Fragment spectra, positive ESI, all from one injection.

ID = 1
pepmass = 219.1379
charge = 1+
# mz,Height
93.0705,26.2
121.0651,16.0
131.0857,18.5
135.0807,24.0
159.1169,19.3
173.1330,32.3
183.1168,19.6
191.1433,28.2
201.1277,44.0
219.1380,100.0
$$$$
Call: Ion formula C14H19O2+; adduct and structure open. Estimated probability 1.00. Elutes at 4.6 min.
Annotated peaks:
  219.1380 = C14H19O2+ precursor
  201.1277 = C14H17O+
  191.1433 = C13H19O+
  183.1168 = C14H15+
  173.1330 = C13H17+
  159.1169 = C12H15+
  135.0807 = C9H11O+
  131.0857 = C10H11+
  121.0651 = C8H9O+
  93.0705 = C7H9+

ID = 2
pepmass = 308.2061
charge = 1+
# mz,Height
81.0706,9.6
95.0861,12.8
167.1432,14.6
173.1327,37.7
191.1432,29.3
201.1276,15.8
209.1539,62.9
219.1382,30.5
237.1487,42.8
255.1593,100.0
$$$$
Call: Likely formula C14H26O6 ([M+NH4]+, ion C14H30NO6+). Estimated probability 0.99. Elutes at 4.6 min.
Annotated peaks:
  255.1593 = C14H23O4+
  237.1487 = C14H21O3+
  219.1382 = C14H19O2+
  209.1539 = C13H21O2+
  191.1432 = C13H19O+
  173.1327 = C13H17+
  167.1432 = C11H19O+
  95.0861 = C7H11+
  81.0706 = C6H9+

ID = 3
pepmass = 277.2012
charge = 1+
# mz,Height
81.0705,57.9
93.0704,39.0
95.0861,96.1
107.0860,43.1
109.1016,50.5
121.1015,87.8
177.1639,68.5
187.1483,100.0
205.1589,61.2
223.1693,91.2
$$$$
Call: Likely formula C14H28O5 ([M+H]+, ion C14H29O5+). Estimated probability 0.99. Elutes at 4.6 min.
Annotated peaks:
  223.1693 = C14H23O2+
  205.1589 = C14H21O+
  187.1483 = C14H19+
  177.1639 = C13H21+
  121.1015 = C9H13+
  109.1016 = C8H13+
  107.0860 = C8H11+
  95.0861 = C7H11+
  93.0704 = C7H9+
  81.0705 = C6H9+

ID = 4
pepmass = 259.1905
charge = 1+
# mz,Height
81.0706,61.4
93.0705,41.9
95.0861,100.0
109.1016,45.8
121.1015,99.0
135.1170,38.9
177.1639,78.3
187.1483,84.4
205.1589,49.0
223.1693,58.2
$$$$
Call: Likely formula C14H26O4 ([M+H]+, ion C14H27O4+). Estimated probability 0.89. Elutes at 4.6 min.
Annotated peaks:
  223.1693 = C14H23O2+
  205.1589 = C14H21O+
  187.1483 = C14H19+
  177.1639 = C13H21+
  135.1170 = C10H15+
  121.1015 = C9H13+
  109.1016 = C8H13+
  95.0861 = C7H11+
  93.0705 = C7H9+
  81.0706 = C6H9+

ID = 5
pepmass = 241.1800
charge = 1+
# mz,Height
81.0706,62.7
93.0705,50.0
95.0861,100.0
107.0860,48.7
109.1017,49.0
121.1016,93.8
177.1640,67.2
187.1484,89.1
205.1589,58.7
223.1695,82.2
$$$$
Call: Ion formula C14H25O3+; adduct and structure open. Estimated probability 1.00. Elutes at 4.6 min.
Annotated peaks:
  223.1695 = C14H23O2+
  205.1589 = C14H21O+
  187.1484 = C14H19+
  177.1640 = C13H21+
  121.1016 = C9H13+
  109.1017 = C8H13+
  107.0860 = C8H11+
  95.0861 = C7H11+
  93.0705 = C7H9+
  81.0706 = C6H9+

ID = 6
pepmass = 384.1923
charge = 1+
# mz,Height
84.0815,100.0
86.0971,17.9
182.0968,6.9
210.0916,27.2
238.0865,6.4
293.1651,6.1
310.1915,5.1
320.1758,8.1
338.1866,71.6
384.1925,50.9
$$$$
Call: Formula only (level 4): C21H25N3O4, [M+H]+. Elutes at 4.7 min.
Annotated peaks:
  384.1925 = C21H26N3O4+ precursor
  338.1866 = C20H24N3O2+
  320.1758 = C20H22N3O+
  310.1915 = C19H24N3O+
  293.1651 = C19H21N2O+
  238.0865 = C15H12NO2+
  210.0916 = C14H12NO+
  182.0968 = C13H12N+
  86.0971 = C5H12N+
  84.0815 = C5H10N+

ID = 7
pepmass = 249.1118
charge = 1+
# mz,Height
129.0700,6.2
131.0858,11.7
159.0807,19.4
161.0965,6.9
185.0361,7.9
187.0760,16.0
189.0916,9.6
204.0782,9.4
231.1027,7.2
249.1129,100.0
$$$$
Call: Formula only (level 4): ion C14H17O4+; adduct uncertain. Elutes at 4.9 min.
Annotated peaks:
  249.1129 = C14H17O4+ precursor
  231.1027 = C14H15O3+
  204.0782 = C12H12O3+•
  189.0916 = C12H13O2+
  187.0760 = C12H11O2+
  161.0965 = C11H13O+
  159.0807 = C11H11O+
  131.0858 = C10H11+
  129.0700 = C10H9+

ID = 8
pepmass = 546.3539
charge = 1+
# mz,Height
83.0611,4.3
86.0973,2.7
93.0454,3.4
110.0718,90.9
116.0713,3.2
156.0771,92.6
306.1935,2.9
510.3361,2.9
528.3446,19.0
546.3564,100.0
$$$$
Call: Likely formula C30H47N3O6 ([M+H]+, ion C30H48N3O6+). Estimated probability 0.99. Elutes at 4.9 min.
Candidates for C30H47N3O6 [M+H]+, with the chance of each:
  0.14 His-CA, CC(CCC(=O)NC(Cc1cnc[nH]1)C(=O)O)C1CCC2C3C(O)CC4CC(O)CCC4(C)C3CC(O)C12C
  0.08 His-bMCA, CC(CCC(=O)NC(Cc1cnc[nH]1)C(=O)O)C1CCC2C3C(O)C(O)C4CC(O)CCC4(C)C3CCC12C (in silico)
  0.78 something else
Annotated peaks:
  546.3564 = C30H48N3O6+ precursor
  528.3446 = C30H46N3O5+
  156.0771 = C6H10N3O2+
  110.0718 = C5H8N3+
  83.0611 = C4H7N2+

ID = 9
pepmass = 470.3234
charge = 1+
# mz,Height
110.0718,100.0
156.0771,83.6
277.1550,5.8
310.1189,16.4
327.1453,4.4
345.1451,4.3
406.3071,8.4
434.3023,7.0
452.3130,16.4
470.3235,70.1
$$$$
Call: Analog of His-bMCA (CC(CCC(=O)NC(Cc1c[nH]cn1)C(=O)O)C1CCC2C3C(O)C(O)C4CC(O)CCC4(C)C3CCC12C); mass difference -76.0313, -C6H4. Ion C24H44N3O6+, neutral C24H43N3O6. Treat the relationship as a lead only. Elutes at 5.0 min.
Annotated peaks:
  470.3235 = C24H44N3O6+ precursor
  452.3130 = C24H42N3O5+
  434.3023 = C24H40N3O4+
  406.3071 = C23H40N3O3+
  156.0771 = C6H10N3O2+
  110.0718 = C5H8N3+

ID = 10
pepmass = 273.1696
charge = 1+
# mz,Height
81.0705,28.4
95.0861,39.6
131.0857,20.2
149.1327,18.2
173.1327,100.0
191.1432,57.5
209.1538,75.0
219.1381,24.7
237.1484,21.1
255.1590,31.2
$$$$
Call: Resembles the [M+H]+ spectrum of Hydroxysebacic acid (O=C(O)CCCCCCC(O)CC(=O)O, m/z 219.1227); the precursor differs by +C4H6. So [M+H]+ of C14H24O5. The link is tentative. Elutes at 5.1 min.
Annotated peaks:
  255.1590 = C14H23O4+
  237.1484 = C14H21O3+
  219.1381 = C14H19O2+
  209.1538 = C13H21O2+
  191.1432 = C13H19O+
  173.1327 = C13H17+
  149.1327 = C11H17+
  95.0861 = C7H11+

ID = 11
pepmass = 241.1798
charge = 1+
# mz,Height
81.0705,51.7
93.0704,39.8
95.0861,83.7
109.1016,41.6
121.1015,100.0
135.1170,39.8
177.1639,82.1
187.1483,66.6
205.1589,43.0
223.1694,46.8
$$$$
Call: Ion formula C14H25O3+; adduct and structure open. Estimated probability 1.00. Elutes at 5.1 min.
Annotated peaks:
  223.1694 = C14H23O2+
  205.1589 = C14H21O+
  187.1483 = C14H19+
  177.1639 = C13H21+
  135.1170 = C10H15+
  121.1015 = C9H13+
  109.1016 = C8H13+
  95.0861 = C7H11+
  93.0704 = C7H9+
  81.0705 = C6H9+

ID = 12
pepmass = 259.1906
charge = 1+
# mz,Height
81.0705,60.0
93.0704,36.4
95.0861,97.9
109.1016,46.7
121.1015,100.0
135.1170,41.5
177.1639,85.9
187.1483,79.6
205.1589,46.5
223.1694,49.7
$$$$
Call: Ion formula C14H27O4+; adduct and structure open. Estimated probability 1.00. Elutes at 5.2 min.
Annotated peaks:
  223.1694 = C14H23O2+
  205.1589 = C14H21O+
  187.1483 = C14H19+
  177.1639 = C13H21+
  135.1170 = C10H15+
  121.1015 = C9H13+
  109.1016 = C8H13+
  95.0861 = C7H11+
  93.0704 = C7H9+
  81.0705 = C6H9+

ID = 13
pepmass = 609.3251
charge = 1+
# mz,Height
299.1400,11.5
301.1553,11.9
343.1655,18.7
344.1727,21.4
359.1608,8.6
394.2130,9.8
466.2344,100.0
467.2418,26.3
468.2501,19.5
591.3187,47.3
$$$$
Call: Likely formula C33H44N4O7 ([M+H]+, ion C33H45N4O7+). Class: Tetrapyrroles and derivatives. Estimated probability 0.97. Elutes at 5.2 min.
Annotated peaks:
  591.3187 = C33H43N4O6+
  468.2501 = C26H34N3O5+
  466.2344 = C26H32N3O5+
  394.2130 = C23H28N3O3+
  359.1608 = C19H23N2O5+
  344.1727 = C16H26NO7+
  343.1655 = C19H23N2O4+
  301.1553 = C17H21N2O3+
  299.1400 = C17H19N2O3+

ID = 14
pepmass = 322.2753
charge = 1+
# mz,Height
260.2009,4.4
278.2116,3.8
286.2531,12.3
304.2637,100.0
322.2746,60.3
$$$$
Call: Likely formula C20H35NO2 ([M+H]+, ion C20H36NO2+). Estimated probability 0.86. Elutes at 5.2 min.
Candidates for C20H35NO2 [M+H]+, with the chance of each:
  0.12 CCC(O)C(C)=CCC(C)C=C1CN2CCCCC2C(C)(O)C1
  0.88 something else
Annotated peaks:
  322.2746 = C20H36NO2+ precursor
  304.2637 = C20H34NO+
  286.2531 = C20H32N+
  260.2009 = C17H26NO+

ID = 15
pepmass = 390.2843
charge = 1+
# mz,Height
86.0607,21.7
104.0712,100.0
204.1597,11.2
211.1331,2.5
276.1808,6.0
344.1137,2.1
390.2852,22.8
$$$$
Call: Tentative composition C20H40NO6+. Another ion of the same compound would help confirm this. Estimated probability 0.55. Elutes at 5.2 min.
Annotated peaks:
  390.2852 = C20H40NO6+ precursor
  276.1808 = C13H26NO5+
  204.1597 = C10H22NO3+
  104.0712 = C4H10NO2+
  86.0607 = C4H8NO+

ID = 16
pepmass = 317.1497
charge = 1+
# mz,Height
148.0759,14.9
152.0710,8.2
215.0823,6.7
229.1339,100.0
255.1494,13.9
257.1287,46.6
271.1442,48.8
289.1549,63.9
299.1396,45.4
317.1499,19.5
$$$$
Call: Likely formula C17H20N2O4 ([M+H]+, ion C17H21N2O4+). Class: Tetrapyrroles and derivatives. Estimated probability 0.84. Elutes at 5.2 min.
Candidates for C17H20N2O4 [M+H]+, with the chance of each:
  0.11 CCC1=C(C)C(=O)NC1=Cc1[nH]c(C=O)c(CCC(=O)O)c1C (in silico)
  0.05 CCC1=C(C)C(=Cc2[nH]c(C=O)c(CCC(=O)O)c2C)NC1=O (in silico)
  0.84 something else
Annotated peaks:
  317.1499 = C17H21N2O4+ precursor
  299.1396 = C17H19N2O3+
  289.1549 = C16H21N2O3+
  271.1442 = C16H19N2O2+
  257.1287 = C15H17N2O2+
  255.1494 = C16H19N2O+
  229.1339 = C14H17N2O+
  215.0823 = C12H11N2O2+
  152.0710 = C8H10NO2+
  148.0759 = C9H10NO+

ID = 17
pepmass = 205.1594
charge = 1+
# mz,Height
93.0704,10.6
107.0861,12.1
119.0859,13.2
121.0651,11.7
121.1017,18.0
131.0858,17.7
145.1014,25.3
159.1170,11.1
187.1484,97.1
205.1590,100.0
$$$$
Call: Ion formula C14H21O+; adduct and structure open. Estimated probability 1.00. Elutes at 5.3 min.
Annotated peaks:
  205.1590 = C14H21O+ precursor
  187.1484 = C14H19+
  159.1170 = C12H15+
  145.1014 = C11H13+
  131.0858 = C10H11+
  121.1017 = C9H13+
  121.0651 = C8H9O+
  119.0859 = C9H11+
  107.0861 = C8H11+
  93.0704 = C7H9+

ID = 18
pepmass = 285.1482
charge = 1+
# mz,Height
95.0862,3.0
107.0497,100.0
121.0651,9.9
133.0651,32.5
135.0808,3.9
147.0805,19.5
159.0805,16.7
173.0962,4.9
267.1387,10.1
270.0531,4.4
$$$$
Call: [M+H-H2O]+, C18H22O4, OCC(Cc1cccc(O)c1)C(CO)Cc1cccc(O)c1, Enterodiol [level 2] Stereochemistry is not determined. Belongs to Lignans, neolignans and related compounds > Dibenzylbutane lignans. Elutes at 5.4 min.
Annotated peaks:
  267.1387 = C18H19O2+
  173.0962 = C12H13O+
  159.0805 = C11H11O+
  147.0805 = C10H11O+
  135.0808 = C9H11O+
  133.0651 = C9H9O+
  121.0651 = C8H9O+
  107.0497 = C7H7O+ (piece *Cc1cccc(O)c1)

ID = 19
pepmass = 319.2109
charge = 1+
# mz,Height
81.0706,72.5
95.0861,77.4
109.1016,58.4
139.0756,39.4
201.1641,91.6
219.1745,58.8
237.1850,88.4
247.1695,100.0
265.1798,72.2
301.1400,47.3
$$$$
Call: Likely formula C16H30O6 ([M+H]+, ion C16H31O6+). Class: Fatty Acyls. Estimated probability 0.99. Elutes at 5.4 min.
Candidates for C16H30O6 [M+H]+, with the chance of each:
  0.23 7,8-dihydroxyhexadecanedioic acid, O=C(O)CCCCCCCC(O)C(O)CCCCCC(=O)O
  0.77 something else
Annotated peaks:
  265.1798 = C16H25O3+
  247.1695 = C16H23O2+
  237.1850 = C15H25O2+
  219.1745 = C15H23O+
  201.1641 = C15H21+
  139.0756 = C8H11O2+
  109.1016 = C8H13+
  95.0861 = C7H11+
  81.0706 = C6H9+

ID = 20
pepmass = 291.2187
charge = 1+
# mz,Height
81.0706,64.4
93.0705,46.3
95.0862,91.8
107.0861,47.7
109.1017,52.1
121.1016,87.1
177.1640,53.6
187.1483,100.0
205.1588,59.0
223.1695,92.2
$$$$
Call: Likely formula C15H30O5 ([M+H]+, ion C15H31O5+). Estimated probability 0.99. Elutes at 5.5 min.
Annotated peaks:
  223.1695 = C14H23O2+
  205.1588 = C14H21O+
  187.1483 = C14H19+
  177.1640 = C13H21+
  121.1016 = C9H13+
  109.1017 = C8H13+
  107.0861 = C8H11+
  95.0862 = C7H11+
  93.0705 = C7H9+
  81.0706 = C6H9+

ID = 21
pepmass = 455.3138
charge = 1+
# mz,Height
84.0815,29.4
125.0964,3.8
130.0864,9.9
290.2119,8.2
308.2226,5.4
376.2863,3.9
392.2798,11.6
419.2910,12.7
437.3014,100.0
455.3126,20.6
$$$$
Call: Ion formula C24H43N2O6+; adduct and structure open. Estimated probability 0.99. Elutes at 5.6 min.
Annotated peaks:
  455.3126 = C24H43N2O6+ precursor
  437.3014 = C24H41N2O5+
  419.2910 = C24H39N2O4+
  392.2798 = C23H38NO4+
  308.2226 = C18H30NO3+
  290.2119 = C18H28NO2+
  130.0864 = C6H12NO2+
  84.0815 = C5H10N+

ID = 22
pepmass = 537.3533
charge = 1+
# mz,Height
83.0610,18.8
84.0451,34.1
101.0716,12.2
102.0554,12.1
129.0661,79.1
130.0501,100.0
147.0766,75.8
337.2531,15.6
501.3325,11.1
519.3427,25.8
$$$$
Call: [M+H]+, C29H48N2O7, CC(CCC(=O)NC(CCC(N)=O)C(=O)O)C1CCC2C3C(O)CC4CC(O)CCC4(C)C3CC(O)C12C, Gln-CA [level 2] Could also be Gln-aMCA (CC(CCC(=O)NC(CCC(N)=O)C(=O)O)C1CCC2C3C(O)C(O)C4CC(O)CCC4(C)C3CCC12C). Elutes at 5.6 min.
Annotated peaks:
  519.3427 = C29H47N2O6+
  501.3325 = C29H45N2O5+
  147.0766 = C5H11N2O3+
  130.0501 = C5H8NO3+
  129.0661 = C5H9N2O2+
  102.0554 = C4H8NO2+
  101.0716 = C4H9N2O+
  84.0451 = C4H6NO+
  83.0610 = C4H7N2+

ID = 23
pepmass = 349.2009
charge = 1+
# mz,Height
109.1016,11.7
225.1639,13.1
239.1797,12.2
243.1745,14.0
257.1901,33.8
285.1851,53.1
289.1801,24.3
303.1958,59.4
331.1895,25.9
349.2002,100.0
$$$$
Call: Likely formula C20H28O5 ([M+H]+, ion C20H29O5+). Estimated probability 0.94. Elutes at 5.6 min.
Candidates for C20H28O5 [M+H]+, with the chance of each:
  0.09 Gibberellin A53, C=C1CC23CC1(O)CCC2C1(C)CCCC(C)(C(=O)O)C1C3C(=O)O
  0.07 C=C1CC23CC1CCC2C1(CO)CCCC(C)(C(=O)O)C1C3C(=O)O
  0.03 C=C1CC2(C=O)CC1CCC2C1(C)CCCC(C)(C(=O)O)C1C(=O)O
  0.81 something else
Annotated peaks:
  349.2002 = C20H29O5+ precursor
  331.1895 = C20H27O4+
  303.1958 = C19H27O3+
  289.1801 = C18H25O3+
  285.1851 = C19H25O2+
  257.1901 = C18H25O+
  243.1745 = C17H23O+
  239.1797 = C18H23+
  225.1639 = C17H21+
  109.1016 = C8H13+

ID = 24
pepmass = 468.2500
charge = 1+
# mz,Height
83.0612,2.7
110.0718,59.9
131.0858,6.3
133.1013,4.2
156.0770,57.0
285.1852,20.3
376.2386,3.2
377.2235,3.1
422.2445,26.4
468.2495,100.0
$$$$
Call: Likely formula C26H33N3O5 ([M+H]+, ion C26H34N3O5+). Estimated probability 0.73. Elutes at 5.7 min.
Annotated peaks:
  468.2495 = C26H34N3O5+ precursor
  422.2445 = C25H32N3O3+
  377.2235 = C24H29N2O2+
  376.2386 = C24H30N3O+
  285.1852 = C19H25O2+
  156.0770 = C6H10N3O2+
  133.1013 = C10H13+
  131.0858 = C10H11+
  110.0718 = C5H8N3+
  83.0612 = C4H7N2+

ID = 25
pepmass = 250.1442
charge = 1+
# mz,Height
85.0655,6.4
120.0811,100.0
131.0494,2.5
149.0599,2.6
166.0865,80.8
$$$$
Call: Ion formula C14H20NO3+; adduct and structure open. Class: Carboxylic acids and derivatives. Estimated probability 1.00. Elutes at 5.8 min.
Annotated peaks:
  166.0865 = C9H12NO2+
  120.0811 = C8H10N+
  85.0655 = C5H9O+

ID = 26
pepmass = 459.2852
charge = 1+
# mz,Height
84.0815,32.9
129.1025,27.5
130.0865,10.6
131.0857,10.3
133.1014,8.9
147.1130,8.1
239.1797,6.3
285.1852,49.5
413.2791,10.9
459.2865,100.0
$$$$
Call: Formula only (level 4): C26H38N2O5, [M+H]+. Elutes at 5.9 min.
Annotated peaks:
  459.2865 = C26H39N2O5+ precursor
  413.2791 = C25H37N2O3+
  285.1852 = C19H25O2+
  239.1797 = C18H23+
  147.1130 = C6H15N2O2+
  133.1014 = C10H13+
  131.0857 = C10H11+
  130.0865 = C6H12NO2+
  129.1025 = C6H13N2O+
  84.0815 = C5H10N+

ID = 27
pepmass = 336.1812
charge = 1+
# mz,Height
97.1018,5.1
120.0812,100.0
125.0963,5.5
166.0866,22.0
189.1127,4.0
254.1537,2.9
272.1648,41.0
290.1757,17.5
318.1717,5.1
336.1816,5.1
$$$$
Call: Level 3: related to the [M+H]+ ion of 3-hydroxynonanoyl phenylalanine, CCCCCCC(O)CC(=O)NC(Cc1ccccc1)C(=O)O, with +O -H2 (+13.9793 Da). Ion C18H26NO5+, neutral C18H25NO5. The link is tentative. Elutes at 5.9 min.
Annotated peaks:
  336.1816 = C18H26NO5+ precursor
  318.1717 = C18H24NO4+
  290.1757 = C17H24NO3+
  272.1648 = C17H22NO2+
  166.0866 = C9H12NO2+
  125.0963 = C8H13O+
  120.0812 = C8H10N+
  97.1018 = C7H13+

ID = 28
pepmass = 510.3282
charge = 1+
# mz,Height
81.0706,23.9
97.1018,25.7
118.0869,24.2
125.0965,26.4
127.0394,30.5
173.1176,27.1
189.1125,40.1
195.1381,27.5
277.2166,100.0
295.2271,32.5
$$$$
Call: Ion formula C24H48NO10+; adduct and structure open. Estimated probability 0.90. Elutes at 6.0 min.
Annotated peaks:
  277.2166 = C18H29O2+
  195.1381 = C12H19O2+
  189.1125 = C9H17O4+
  173.1176 = C9H17O3+
  127.0394 = C6H7O3+
  125.0965 = C8H13O+
  97.1018 = C7H13+
  81.0706 = C6H9+

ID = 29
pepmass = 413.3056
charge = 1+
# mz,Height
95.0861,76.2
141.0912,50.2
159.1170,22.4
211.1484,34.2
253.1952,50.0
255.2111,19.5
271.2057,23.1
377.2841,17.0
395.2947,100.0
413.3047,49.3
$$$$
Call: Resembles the [M+H-2H2O]+ spectrum of Anhydroscymnol (CC(CCC1OCC1CO)C1CCC2C3C(O)CC4CC(O)CCC4(C)C3CC(O)C12C, m/z 415.3207); the precursor differs by -H2. That gives C27H41O3+. The formula is firmer than the structure. Elutes at 6.0 min.
Annotated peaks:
  413.3047 = C27H41O3+ precursor
  395.2947 = C27H39O2+
  377.2841 = C27H37O+
  271.2057 = C19H27O+
  255.2111 = C19H27+
  253.1952 = C19H25+
  211.1484 = C16H19+
  159.1170 = C12H15+
  141.0912 = C8H13O2+

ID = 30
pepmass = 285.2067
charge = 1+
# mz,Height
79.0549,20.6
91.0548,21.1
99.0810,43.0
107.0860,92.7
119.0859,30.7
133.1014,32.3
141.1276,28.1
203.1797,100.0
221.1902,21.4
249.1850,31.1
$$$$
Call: Likely formula C16H28O4 ([M+H]+, ion C16H29O4+). Estimated probability 0.81. Elutes at 6.1 min.
Annotated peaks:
  249.1850 = C16H25O2+
  221.1902 = C15H25O+
  203.1797 = C15H23+
  141.1276 = C9H17O+
  133.1014 = C10H13+
  119.0859 = C9H11+
  107.0860 = C8H11+
  99.0810 = C6H11O+
  91.0548 = C7H7+
  79.0549 = C6H7+

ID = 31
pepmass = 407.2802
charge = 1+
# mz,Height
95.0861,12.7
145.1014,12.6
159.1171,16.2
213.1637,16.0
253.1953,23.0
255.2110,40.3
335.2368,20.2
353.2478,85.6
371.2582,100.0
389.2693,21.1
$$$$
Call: Likely formula C24H38O5 ([M+H]+, ion C24H39O5+). Class: Steroids and steroid derivatives. Estimated probability 0.79. Elutes at 6.2 min.
Annotated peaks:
  389.2693 = C24H37O4+
  371.2582 = C24H35O3+
  353.2478 = C24H33O2+
  335.2368 = C24H31O+
  255.2110 = C19H27+
  213.1637 = C16H21+
  159.1171 = C12H15+
  145.1014 = C11H13+
  95.0861 = C7H11+

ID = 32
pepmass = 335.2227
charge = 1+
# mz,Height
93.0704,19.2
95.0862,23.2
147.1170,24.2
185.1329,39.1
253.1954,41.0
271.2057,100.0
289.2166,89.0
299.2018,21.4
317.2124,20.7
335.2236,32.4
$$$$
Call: Likely formula C20H30O4 ([M+H]+, ion C20H31O4+). Estimated probability 0.93. Elutes at 6.3 min.
Candidates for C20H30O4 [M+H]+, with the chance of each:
  0.09 Agathic acid, C=C1CCC2C(C)(C(=O)O)CCCC2(C)C1CCC(C)=CC(=O)O
  0.09 C=CC1(C)CC(O)C2(CCC3C(C)(C(=O)O)CCCC3(C)C2=O)C1
  0.07 CC1(C(=O)O)CCCC2(C)C3CCC4CC3(CCC12)CC4C(=O)O
  0.75 something else
Annotated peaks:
  335.2236 = C20H31O4+ precursor
  317.2124 = C20H29O3+
  299.2018 = C20H27O2+
  289.2166 = C19H29O2+
  271.2057 = C19H27O+
  253.1954 = C19H25+
  185.1329 = C14H17+
  147.1170 = C11H15+
  95.0862 = C7H11+
  93.0704 = C7H9+

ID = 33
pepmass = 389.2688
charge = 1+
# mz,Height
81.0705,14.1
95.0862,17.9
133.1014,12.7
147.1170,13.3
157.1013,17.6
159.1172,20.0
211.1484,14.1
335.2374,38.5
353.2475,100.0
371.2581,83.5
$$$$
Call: Level 3: C24H36O4 | [M+H]+ | CC(CCC(=O)O)C1CCC2C3C(=O)CC4CC(=O)CCC4(C)C3CCC12C or isomer. Elutes at 6.4 min.
Annotated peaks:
  371.2581 = C24H35O3+
  353.2475 = C24H33O2+
  335.2374 = C24H31O+
  211.1484 = C16H19+
  159.1172 = C12H15+
  157.1013 = C12H13+
  147.1170 = C11H15+
  133.1014 = C10H13+
  95.0862 = C7H11+
  81.0705 = C6H9+

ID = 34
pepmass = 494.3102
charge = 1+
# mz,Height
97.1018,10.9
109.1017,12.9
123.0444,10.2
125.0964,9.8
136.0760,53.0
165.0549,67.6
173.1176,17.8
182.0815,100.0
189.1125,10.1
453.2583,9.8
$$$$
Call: Likely formula C27H43NO7 ([M+H]+, ion C27H44NO7+). Class: Carboxylic acids and derivatives. Estimated probability 0.96. Elutes at 6.5 min.
Annotated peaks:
  189.1125 = C9H17O4+
  182.0815 = C9H12NO3+
  173.1176 = C9H17O3+
  165.0549 = C9H9O3+
  136.0760 = C8H10NO+
  125.0964 = C8H13O+
  123.0444 = C7H7O2+
  109.1017 = C8H13+
  97.1018 = C7H13+

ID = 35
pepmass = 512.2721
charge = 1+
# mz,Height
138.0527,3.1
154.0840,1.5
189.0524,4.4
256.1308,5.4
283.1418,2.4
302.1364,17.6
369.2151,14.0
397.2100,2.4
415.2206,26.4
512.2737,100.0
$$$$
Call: Likely formula C26H39N3O6 ([M+Na]+, ion C26H39N3NaO6+). Class: Carboxylic acids and derivatives. Estimated probability 0.97. Elutes at 6.6 min.
Annotated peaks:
  512.2737 = C26H39N3NaO6+ precursor
  415.2206 = C21H32N2NaO5+
  397.2100 = C21H30N2NaO4+
  369.2151 = C20H30N2NaO3+
  283.1418 = C15H20N2NaO2+
  189.0524 = C9H10NaO3+
  154.0840 = C6H13NNaO2+
  138.0527 = C5H9NNaO2+

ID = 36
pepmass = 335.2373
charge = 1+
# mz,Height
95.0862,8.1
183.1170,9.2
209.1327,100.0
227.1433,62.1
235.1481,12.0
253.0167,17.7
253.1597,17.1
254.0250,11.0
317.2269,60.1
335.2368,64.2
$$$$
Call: Tentative composition C24H31O+. Estimated probability 0.85. Elutes at 6.8 min.
Annotated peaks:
  335.2368 = C24H31O+ precursor
  317.2269 = C24H29+
  253.1597 = C18H21O+
  235.1481 = C18H19+
  227.1433 = C16H19O+
  209.1327 = C16H17+
  183.1170 = C14H15+
  95.0862 = C7H11+

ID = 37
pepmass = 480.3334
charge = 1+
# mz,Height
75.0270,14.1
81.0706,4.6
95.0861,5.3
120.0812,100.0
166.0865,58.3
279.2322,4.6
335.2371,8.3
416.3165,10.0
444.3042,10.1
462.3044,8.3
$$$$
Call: Level 3: related to the [M+H]+ ion of Phe-gMCA, CC(CCC(=O)NC(Cc1ccccc1)C(=O)O)C1CCC2C3C(O)C(O)C4CC(O)CCC4(C)C3CCC12C, with -C6H4 (-76.0313 Da). That gives C27H45NO6 ([M+H]+). The scaffold is a hypothesis. Elutes at 7.0 min.
Annotated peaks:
  279.2322 = C18H31O2+
  166.0865 = C9H12NO2+
  120.0812 = C8H10N+
  95.0861 = C7H11+
  81.0706 = C6H9+

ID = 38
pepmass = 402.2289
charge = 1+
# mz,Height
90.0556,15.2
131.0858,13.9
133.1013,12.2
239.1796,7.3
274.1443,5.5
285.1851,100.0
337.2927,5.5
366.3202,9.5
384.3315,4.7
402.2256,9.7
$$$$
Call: Tentative composition C23H32NO5+. Estimated probability 0.72. Elutes at 7.1 min.
Candidates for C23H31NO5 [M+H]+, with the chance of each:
  0.12 CC(NC(=O)C(C)c1ccc2c(c1)CCC1C(C)(C(=O)O)CCCC21C)C(=O)O (in silico)
  0.88 something else
Annotated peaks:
  402.2256 = C23H32NO5+ precursor
  285.1851 = C19H25O2+
  274.1443 = C16H20NO3+
  239.1796 = C18H23+
  133.1013 = C10H13+
  131.0858 = C10H11+
  90.0556 = C3H8NO2+

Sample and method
Organism: Mus musculus
MS platform: Q Exactive
Study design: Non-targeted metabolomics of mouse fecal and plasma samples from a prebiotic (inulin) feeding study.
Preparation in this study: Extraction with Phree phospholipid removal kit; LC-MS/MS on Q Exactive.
Treatment: inulin prebiotic
Extract: Phree phospholipid removal kit
Material: feces
Data set: Plasma and Fecal Samples
